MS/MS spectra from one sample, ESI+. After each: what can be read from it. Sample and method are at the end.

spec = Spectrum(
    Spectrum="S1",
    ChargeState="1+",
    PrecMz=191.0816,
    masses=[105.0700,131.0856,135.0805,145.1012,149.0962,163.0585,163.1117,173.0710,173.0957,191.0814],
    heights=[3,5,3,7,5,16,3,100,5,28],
    label=["","","","","","","","C10H9N2O+ (loss of H2O)","","C10H11N2O2+ precursor"]
)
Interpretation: Ion C10H11N2O2+, likely [M+H]+ of C10H10N2O2; structure open. RT 2.2 min.
Possible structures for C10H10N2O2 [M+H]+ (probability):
2-[(1S)-1-hydroxyethyl]-1H-quinazolin-4-one, CC(O)c1nc(O)c2ccccc2n1, p=12%
O=c1[nH]c2cccc3c2n1CCC3O, p=6%
2-hydroxy-2,3-dihydro-1H-pyrazolo[1,2-a]indazol-5-one, O=c1c2ccccc2n2n1CC(O)C2, p=4%
not listed, p=78%

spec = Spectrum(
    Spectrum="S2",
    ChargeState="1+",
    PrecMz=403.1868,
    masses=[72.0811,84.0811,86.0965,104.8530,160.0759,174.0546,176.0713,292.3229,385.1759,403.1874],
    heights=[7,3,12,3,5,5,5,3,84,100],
    label=["C4H10N+","C5H10N+","C5H12N+","","C10H10NO+","C10H8NO2+","C10H10NO2+","","C21H25N2O5+ (loss of H2O)","C21H27N2O6+ precursor"]
)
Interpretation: Ion C21H27N2O6+, likely [M+H]+ of C21H26N2O6; structure open. RT 1.9 min.

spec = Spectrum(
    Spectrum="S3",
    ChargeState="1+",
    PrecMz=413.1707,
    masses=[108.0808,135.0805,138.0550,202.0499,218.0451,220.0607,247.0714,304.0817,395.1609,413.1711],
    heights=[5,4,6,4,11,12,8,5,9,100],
    label=["C7H10N+","","C7H8NO2+","C11H8NO3+","C11H8NO4+","C11H10NO4+","C12H11N2O4+","C15H14NO6+","C22H23N2O5+ (loss of H2O)","C22H25N2O6+ precursor"]
)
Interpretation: Composition C22H25N2O6+; not identified further. RT 2.5 min.

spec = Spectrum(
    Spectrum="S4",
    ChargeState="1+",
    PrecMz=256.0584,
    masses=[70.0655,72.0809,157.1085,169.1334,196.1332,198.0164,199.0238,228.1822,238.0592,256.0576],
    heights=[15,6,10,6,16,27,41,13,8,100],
    label=["C4H8N+","","","","","C9H5NNaO3+ (loss of C3H6O)","C9H6NNaO3+•","","","C12H11NNaO4+ precursor"]
)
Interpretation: Composition C12H11NNaO4+; not identified further. This ion alone may not settle the call. RT 2.2 min.

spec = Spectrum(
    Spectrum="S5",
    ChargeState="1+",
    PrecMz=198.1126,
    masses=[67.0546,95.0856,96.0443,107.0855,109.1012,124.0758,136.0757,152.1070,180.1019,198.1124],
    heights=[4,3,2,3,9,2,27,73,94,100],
    label=["C5H7+","","","","C8H13+ (loss of C2H3NO3)","","C8H10NO+ (loss of C2H6O2)","C9H14NO+ (loss of CH2O2)","C10H14NO2+ (loss of H2O)","C10H16NO3+ precursor"]
)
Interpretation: Ion C10H16NO3+, likely [M+H]+ of C10H15NO3; structure open. RT 2.5 min.

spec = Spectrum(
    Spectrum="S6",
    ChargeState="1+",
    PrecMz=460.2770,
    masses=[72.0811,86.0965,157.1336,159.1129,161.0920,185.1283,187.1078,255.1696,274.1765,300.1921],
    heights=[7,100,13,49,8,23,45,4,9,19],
    label=["C4H10N+","C5H12N+","C8H17N2O+","","C6H13N2O3+","C9H17N2O2+","C8H15N2O3+","C13H23N2O3+","C12H24N3O4+","C14H26N3O4+"]
)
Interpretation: Ion C20H38N5O7+, likely [M+H]+ of C20H37N5O7; structure open. RT 2.2 min.
Possible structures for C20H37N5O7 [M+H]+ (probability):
CCC(C)C(NC(=O)C(NC(=O)C(N)CO)C(C)C)C(=O)NC(C)C(=O)NC(C)C(=O)O (in silico), p=11%
not listed, p=89%

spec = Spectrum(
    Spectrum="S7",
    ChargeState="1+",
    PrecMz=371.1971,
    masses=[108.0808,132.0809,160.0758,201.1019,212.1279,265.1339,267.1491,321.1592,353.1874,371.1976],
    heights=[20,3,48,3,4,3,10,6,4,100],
    label=["C7H10N+","C9H10N+","C10H10NO+","C12H13N2O+","C11H18NO3+","C17H17N2O+","C17H19N2O+","C20H21N2O2+ (loss of CH6O2)","C21H25N2O3+ (loss of H2O)","C21H27N2O4+ precursor"]
)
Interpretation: Ion C21H27N2O4+, likely [M+H]+ of C21H26N2O4; structure open. RT 2.3 min.
Possible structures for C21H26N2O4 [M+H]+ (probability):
CC=C1CN2CCC3(C(=O)Nc4ccccc43)C2CC1C(CO)C(=O)OC, p=46%
CCC1CN2CCC3(C(=O)Nc4ccccc43)C2CC1C(=COC)C(=O)O, p=8%
not listed, p=46%

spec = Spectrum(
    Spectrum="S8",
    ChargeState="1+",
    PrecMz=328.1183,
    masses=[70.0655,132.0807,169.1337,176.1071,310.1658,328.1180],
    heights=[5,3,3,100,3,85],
    label=["C4H8N+","","","C11H14NO+","","C18H18NO5+ precursor"]
)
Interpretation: Ion formula probably C18H18NO5+. This ion alone may not settle the call. RT 2.4 min.

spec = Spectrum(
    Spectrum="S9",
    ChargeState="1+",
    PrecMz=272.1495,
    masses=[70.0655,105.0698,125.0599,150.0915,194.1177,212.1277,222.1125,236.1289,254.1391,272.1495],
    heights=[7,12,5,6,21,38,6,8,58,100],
    label=["C4H8N+","C8H9+","C7H9O2+","C9H12NO+","C11H16NO2+ (loss of C2H6O3)","C11H18NO3+ (loss of C2H4O2)","C12H16NO3+ (loss of CH6O2)","C13H18NO3+ (loss of 2 H2O)","C13H20NO4+ (loss of H2O)","C13H22NO5+ precursor"]
)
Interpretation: Ion C13H22NO5+, likely [M+H]+ of C13H21NO5; structure open. RT 1.8 min.

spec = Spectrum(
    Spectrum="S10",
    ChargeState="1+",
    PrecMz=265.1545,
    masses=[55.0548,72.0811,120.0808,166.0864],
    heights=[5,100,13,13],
    label=["C4H7+","C4H10N+ valine immonium","C8H10N+ phenylalanine immonium","C9H12NO2+ (*NC(Cc1ccccc1)C(=O)O)"]
)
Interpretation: Valylphenylalanine, C14H20N2O3, [M+H]+, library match (level 2). SMILES CC(C)C(N)C(=O)NC(Cc1ccccc1)C(=O)O. RT 2.0 min.

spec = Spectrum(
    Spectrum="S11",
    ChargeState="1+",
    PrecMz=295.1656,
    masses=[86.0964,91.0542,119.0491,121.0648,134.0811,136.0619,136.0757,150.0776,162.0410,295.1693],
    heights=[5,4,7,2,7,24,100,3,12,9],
    label=["C5H12N+","C7H7+","C8H7O+","C8H9O+","","","C8H10NO+","","",""]
)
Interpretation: [M+H]+ of C15H22N2O4. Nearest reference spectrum H-Tyr-Ile-OH, CCC(C)C(NC(=O)C(N)Cc1ccc(O)cc1)C(=O)O; the fit is partial, so an isomer is as likely. The spectrum does not separate it from H-Tyr-Leu-OH (CC(C)CC(NC(=O)C(N)Cc1ccc(O)cc1)C(=O)O). RT 2.0 min.

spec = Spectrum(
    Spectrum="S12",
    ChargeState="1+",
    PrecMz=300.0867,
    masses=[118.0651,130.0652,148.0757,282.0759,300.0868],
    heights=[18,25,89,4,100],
    label=["C8H8N+","C9H8N+","C9H10NO+","C16H12NO4+ (loss of H2O)","C16H14NO5+ precursor"]
)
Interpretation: Ion formula probably C16H14NO5+. This ion alone may not settle the call. RT 2.3 min.

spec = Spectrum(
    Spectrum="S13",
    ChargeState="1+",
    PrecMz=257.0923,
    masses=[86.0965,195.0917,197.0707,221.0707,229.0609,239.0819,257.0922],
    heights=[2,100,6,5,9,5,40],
    label=["","C13H11N2+ (loss of CH2O3)","C12H9N2O+ (loss of C2H4O2)","C14H9N2O+ (loss of 2 H2O)","C12H9N2O3+ (loss of C2H4)","C14H11N2O2+ (loss of H2O)","C14H13N2O3+ precursor"]
)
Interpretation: Ion C14H13N2O3+, likely [M+H]+ of C14H12N2O3; structure open. RT 2.6 min.
Possible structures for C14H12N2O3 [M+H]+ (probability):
O=C(O)CC(O)c1nccc2c1[nH]c1ccccc12 (in silico), p=19%
CC(O)c1nc(C(=O)O)cc2c1=NC1=CCC=CC=21, p=4%
not listed, p=77%

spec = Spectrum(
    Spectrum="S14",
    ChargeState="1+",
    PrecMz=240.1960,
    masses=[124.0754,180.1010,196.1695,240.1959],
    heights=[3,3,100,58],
    label=["","","C12H22NO+ (loss of C2H4O)","C14H26NO2+ precursor"]
)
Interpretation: Composition C14H26NO2+; not identified further. RT 2.4 min.

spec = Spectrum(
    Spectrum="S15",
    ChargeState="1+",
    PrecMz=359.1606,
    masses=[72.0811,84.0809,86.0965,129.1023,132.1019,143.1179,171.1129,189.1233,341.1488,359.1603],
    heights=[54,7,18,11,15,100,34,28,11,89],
    label=["C4H10N+","C5H10N+","C5H12N+","C6H13N2O+","C6H14NO2+","C7H15N2O+","C8H15N2O2+","C8H17N2O3+","C19H21N2O4+ (loss of H2O)","C19H23N2O5+ precursor"]
)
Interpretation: Ion formula probably C19H23N2O5+. RT 2.4 min.

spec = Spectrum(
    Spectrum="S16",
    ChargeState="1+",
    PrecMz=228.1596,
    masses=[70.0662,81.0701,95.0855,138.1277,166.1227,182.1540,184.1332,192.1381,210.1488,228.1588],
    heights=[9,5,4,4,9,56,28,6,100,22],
    label=["","C6H9+","","","C10H16NO+ (loss of C2H6O2)","C11H20NO+ (loss of CH2O2)","C10H18NO2+ (loss of C2H4O)","C12H18NO+ (loss of 2 H2O)","C12H20NO2+ (loss of H2O)","C12H22NO3+ precursor"]
)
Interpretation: Composition C12H22NO3+; not identified further. RT 2.4 min.

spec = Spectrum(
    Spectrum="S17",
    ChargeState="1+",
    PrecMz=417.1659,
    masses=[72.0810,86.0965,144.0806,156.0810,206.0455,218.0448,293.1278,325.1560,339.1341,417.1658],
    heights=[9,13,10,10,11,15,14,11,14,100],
    label=["C4H10N+","C5H12N+","C10H10N+","C11H10N+","C10H8NO4+","C11H8NO4+","C18H17N2O2+","","C19H19N2O4+ (loss of C2H6O3)","C21H25N2O7+ precursor"]
)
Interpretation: Ion formula probably C21H25N2O7+. RT 2.1 min.

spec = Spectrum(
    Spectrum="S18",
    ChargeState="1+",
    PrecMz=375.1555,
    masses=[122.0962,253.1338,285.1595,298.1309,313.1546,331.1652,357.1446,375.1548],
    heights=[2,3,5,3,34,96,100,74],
    label=["","","C17H21N2O2+ (loss of C2H2O4)","","C18H21N2O3+ (loss of CH2O3)","C18H23N2O4+ (loss of CO2)","C19H21N2O5+ (loss of H2O)","C19H23N2O6+ precursor"]
)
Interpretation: Ion C19H23N2O6+, likely [M+H]+ of C19H22N2O6; structure open. RT 2.5 min.

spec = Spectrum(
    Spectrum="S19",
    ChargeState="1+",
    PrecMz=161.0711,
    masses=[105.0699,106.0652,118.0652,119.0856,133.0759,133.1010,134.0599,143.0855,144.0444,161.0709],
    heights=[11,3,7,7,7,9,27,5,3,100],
    label=["C8H9+ (loss of CN2O)","C7H8N+ (loss of C2HNO)","C8H8N+ (loss of HNCO)","","C8H9N2+ (loss of CO)","","C8H8NO+ (loss of HCN)","","C9H6NO+ (loss of NH3)","C9H9N2O+ precursor"]
)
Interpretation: Ion C9H9N2O+, likely [M+H]+ of C9H8N2O; structure open. RT 2.3 min.

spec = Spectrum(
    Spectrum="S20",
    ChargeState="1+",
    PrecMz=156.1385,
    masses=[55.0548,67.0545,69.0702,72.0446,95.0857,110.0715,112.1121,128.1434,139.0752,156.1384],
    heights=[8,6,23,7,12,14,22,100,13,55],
    label=["C4H7+","C5H7+ (loss of C4H11NO)","C5H9+ (loss of C4H9NO)","C3H6NO+ (loss of C6H12)","C7H11+ (loss of C2H7NO)","","C7H14N+ (loss of C2H4O)","C8H18N+ (loss of CO)","","C9H18NO+ precursor"]
)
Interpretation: Ion C9H18NO+, likely [M+H]+ of C9H17NO; structure open. RT 2.1 min.

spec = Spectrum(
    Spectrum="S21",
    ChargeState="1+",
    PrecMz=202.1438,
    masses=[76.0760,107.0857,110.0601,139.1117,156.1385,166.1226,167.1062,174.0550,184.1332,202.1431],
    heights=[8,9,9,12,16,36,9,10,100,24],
    label=["C3H10NO+","C8H11+ (loss of C2H9NO3)","C6H8NO+ (loss of C4H12O2)","C9H15O+ (loss of CH5NO2)","C9H18NO+ (loss of CH2O2)","C10H16NO+ (loss of 2 H2O)","C10H15O2+ (loss of H2O + NH3)","","C10H18NO2+ (loss of H2O)","C10H20NO3+ precursor"]
)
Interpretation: Ion C10H20NO3+, likely [M+H]+ of C10H19NO3; structure open. RT 1.8 min.
Possible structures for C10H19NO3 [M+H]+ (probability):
4-amino-5-oxodecanoic acid, CCCCCC(=O)C(N)CCC(=O)O, p=23%
8(S)-Amino-2(R)-methyl-7-oxononanoic acid, CC(N)C(=O)CCCCC(C)C(=O)O, p=4%
not listed, p=73%

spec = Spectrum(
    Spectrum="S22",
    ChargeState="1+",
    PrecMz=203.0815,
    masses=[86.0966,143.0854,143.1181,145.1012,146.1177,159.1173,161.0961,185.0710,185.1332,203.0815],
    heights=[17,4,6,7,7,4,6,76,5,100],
    label=["","","","","","","","C11H9N2O+ (loss of H2O)","","C11H11N2O2+ precursor"]
)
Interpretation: Ion C11H11N2O2+, likely [M+H]+ of C11H10N2O2; structure open. RT 2.0 min.
Possible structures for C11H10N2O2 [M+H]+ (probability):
Vasicinone, O=c1c2ccccc2nc2n1CCC2O, p=36%
3-(4-methyl-3-pyridinyl)-1H-pyrrole-2-carboxylic acid, Cc1ccncc1-c1cc[nH]c1C(=O)O, p=9%
not listed, p=55%

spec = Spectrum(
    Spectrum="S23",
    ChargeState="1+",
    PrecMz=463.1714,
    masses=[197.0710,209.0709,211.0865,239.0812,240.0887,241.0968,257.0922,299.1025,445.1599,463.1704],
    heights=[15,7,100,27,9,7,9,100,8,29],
    label=["C12H9N2O+","C13H9N2O+","C13H11N2O+","C14H11N2O2+","","C14H13N2O2+","C14H13N2O3+","C16H15N2O4+","C22H25N2O8+ (loss of H2O)","C22H27N2O9+ precursor"]
)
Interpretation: C22H27N2O9+ fits the precursor and fragments; [M+H]+ of C22H26N2O9. Structure not assigned. RT 2.3 min.

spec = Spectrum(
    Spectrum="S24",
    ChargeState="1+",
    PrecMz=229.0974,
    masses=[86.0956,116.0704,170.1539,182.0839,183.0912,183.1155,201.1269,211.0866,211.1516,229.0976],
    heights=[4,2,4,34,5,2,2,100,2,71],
    label=["","","","C12H10N2+•","C12H11N2+ (loss of CH2O2)","","","C13H11N2O+ (loss of H2O)","","C13H13N2O2+ precursor"]
)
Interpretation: Ion C13H13N2O2+, likely [M+H]+ of C13H12N2O2; structure open. RT 2.2 min.
Possible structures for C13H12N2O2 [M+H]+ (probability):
2-(2-aminoanilino)benzoic acid, Nc1ccccc1Nc1ccccc1C(=O)O, p=18%
1-(9H-pyrido[3,4-b]indol-1-yl)ethane-1,2-diol, OCC(O)c1nccc2c1[nH]c1ccccc12, p=9%
9-amino-1,2-dihydroacridine-1,2-diol, Nc1c2c(nc3ccccc13)C=CC(O)C2O, p=9%
not listed, p=64%

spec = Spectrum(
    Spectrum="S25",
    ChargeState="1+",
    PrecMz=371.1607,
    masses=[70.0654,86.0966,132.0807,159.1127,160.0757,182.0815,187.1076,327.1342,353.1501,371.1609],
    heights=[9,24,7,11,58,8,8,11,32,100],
    label=["C4H8N+","C5H12N+","C9H10N+","","C10H10NO+","C9H12NO3+","C8H15N2O3+","C18H19N2O4+ (loss of C2H4O)","C20H21N2O4+ (loss of H2O)","C20H23N2O5+ precursor"]
)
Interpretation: Ion C20H23N2O5+, likely [M+H]+ of C20H22N2O5; structure open. RT 2.2 min.

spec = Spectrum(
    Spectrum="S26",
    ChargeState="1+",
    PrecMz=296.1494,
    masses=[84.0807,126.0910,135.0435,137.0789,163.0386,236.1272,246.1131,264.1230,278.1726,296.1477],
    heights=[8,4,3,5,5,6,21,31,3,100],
    label=["C5H10N+","C7H12NO+","C8H7O2+","","C9H7O3+","C13H18NO3+ (loss of C2H4O2)","C14H16NO3+ (loss of CH6O2)","C14H18NO4+ (loss of CH4O)","","C15H22NO5+ precursor"]
)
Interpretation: Composition C15H22NO5+; not identified further. RT 1.8 min.

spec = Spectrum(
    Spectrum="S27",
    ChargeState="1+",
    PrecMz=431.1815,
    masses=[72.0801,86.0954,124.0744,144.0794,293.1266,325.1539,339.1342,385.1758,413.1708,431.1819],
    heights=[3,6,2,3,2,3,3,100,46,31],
    label=["","","","","","","","C21H25N2O5+ (loss of CH2O2)","C22H25N2O6+ (loss of H2O)","C22H27N2O7+ precursor"]
)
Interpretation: Ion C22H27N2O7+, likely [M+H]+ of C22H26N2O7; structure open. RT 2.4 min.

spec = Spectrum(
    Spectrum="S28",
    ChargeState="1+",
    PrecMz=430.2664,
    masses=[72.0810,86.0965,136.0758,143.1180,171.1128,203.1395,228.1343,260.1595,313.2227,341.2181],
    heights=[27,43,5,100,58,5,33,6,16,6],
    label=["C4H10N+","C5H12N+","C8H10NO+","C7H15N2O+","C8H15N2O2+","C9H19N2O3+","C10H18N3O3+","","C15H29N4O3+","C16H29N4O4+ (loss of C3H7NO2)"]
)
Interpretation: Ion C19H36N5O6+, likely [M+H]+ of C19H35N5O6; structure open. RT 2.3 min.

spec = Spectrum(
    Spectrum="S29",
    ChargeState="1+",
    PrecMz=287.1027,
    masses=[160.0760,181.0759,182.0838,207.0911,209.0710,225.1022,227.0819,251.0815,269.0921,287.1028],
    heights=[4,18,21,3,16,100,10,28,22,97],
    label=["","C12H9N2+","C12H10N2+•","","C13H9N2O+ (loss of C2H6O3)","C14H13N2O+ (loss of CH2O3)","C13H11N2O2+ (loss of C2H4O2)","C15H11N2O2+ (loss of 2 H2O)","C15H13N2O3+ (loss of H2O)","C15H15N2O4+ precursor"]
)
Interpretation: Ion C15H15N2O4+, likely [M+H]+ of C15H14N2O4; structure open. RT 2.2 min.
Possible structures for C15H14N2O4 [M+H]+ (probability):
O=C(O)CC(O)C(O)c1nccc2c1[nH]c1ccccc12 (in silico), p=7%
COc1ccc2c(c1)[nH]c1c(C(O)CC(=O)O)nccc12 (in silico), p=3%
not listed, p=90%

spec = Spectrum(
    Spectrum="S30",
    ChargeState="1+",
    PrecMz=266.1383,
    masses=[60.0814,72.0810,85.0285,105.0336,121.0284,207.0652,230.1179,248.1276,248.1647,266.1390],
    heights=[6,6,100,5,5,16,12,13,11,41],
    label=["C3H10N+","C4H10N+","C4H5O2+","C7H5O+","C7H5O2+","C11H11O4+ (loss of C3H9N)","C14H16NO2+ (loss of 2 H2O)","C14H18NO3+ (loss of H2O)","","C14H20NO4+ precursor"]
)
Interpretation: Composition C14H20NO4+; not identified further. RT 2.1 min.

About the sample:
Source given for the study: environmental samples
MS platform: Q Exactive
Method: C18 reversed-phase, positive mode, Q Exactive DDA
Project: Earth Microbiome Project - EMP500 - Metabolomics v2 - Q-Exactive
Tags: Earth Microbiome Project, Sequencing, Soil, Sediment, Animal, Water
